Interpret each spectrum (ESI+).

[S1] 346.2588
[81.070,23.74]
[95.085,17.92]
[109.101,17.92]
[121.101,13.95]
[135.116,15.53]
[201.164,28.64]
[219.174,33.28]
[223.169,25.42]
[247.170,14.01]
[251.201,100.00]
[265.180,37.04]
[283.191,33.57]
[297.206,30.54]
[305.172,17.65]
C18H36NO5+; most likely C18H32O5 as [M+NH4]+. No structure assigned. Observed at 10.3 min.
Peaks:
  297.206 C17H29O4+
  283.191 C16H27O4+
  265.180 C16H25O3+
  251.201 C16H27O2+
  247.170 C16H23O2+
  219.174 C15H23O+
  201.164 C15H21+
  135.116 C10H15+
  121.101 C9H13+
  109.101 C8H13+
  95.085 C7H11+
  81.070 C6H9+

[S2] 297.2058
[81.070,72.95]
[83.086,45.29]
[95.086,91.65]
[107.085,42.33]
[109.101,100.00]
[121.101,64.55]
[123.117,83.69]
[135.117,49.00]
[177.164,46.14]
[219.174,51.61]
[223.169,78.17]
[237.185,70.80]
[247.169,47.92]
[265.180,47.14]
Unassigned. Observed at 10.4 min.

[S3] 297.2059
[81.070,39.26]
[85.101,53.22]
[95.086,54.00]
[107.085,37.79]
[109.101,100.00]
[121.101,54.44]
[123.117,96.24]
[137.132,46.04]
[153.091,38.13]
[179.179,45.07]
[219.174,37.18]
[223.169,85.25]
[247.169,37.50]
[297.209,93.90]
No confident match or formula. Observed at 10.3 min.

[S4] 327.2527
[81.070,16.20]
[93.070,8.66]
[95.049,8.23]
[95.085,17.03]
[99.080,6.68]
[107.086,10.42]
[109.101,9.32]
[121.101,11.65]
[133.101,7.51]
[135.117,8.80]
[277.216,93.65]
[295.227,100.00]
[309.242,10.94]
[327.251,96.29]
No confident match or formula. Observed at 10.6 min.

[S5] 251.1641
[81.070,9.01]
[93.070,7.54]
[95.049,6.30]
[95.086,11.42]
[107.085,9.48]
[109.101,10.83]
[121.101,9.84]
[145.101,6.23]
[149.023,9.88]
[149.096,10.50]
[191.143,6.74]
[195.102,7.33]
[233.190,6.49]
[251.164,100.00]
The ion is C15H23O3+. Observed at 10.3 min.
Peaks:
  251.164 C15H23O3+ (precursor)
  195.102 C11H15O3+
  191.143 C13H19O+
  149.096 C10H13O+
  145.101 C11H13+
  121.101 C9H13+
  109.101 C8H13+
  107.085 C8H11+
  95.086 C7H11+
  95.049 C6H7O+
  93.070 C7H9+
  81.070 C6H9+

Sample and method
Source given for the study: environmental samples
Mass spectrometer: Q Exactive
Preparation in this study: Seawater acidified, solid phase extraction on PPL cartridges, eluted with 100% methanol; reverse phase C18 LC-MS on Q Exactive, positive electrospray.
Extract: solid phase extraction (PPL), methanol
Material: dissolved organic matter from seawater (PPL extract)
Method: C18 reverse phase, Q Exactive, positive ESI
Title: Lab ETNP 2017 and 2018
Repository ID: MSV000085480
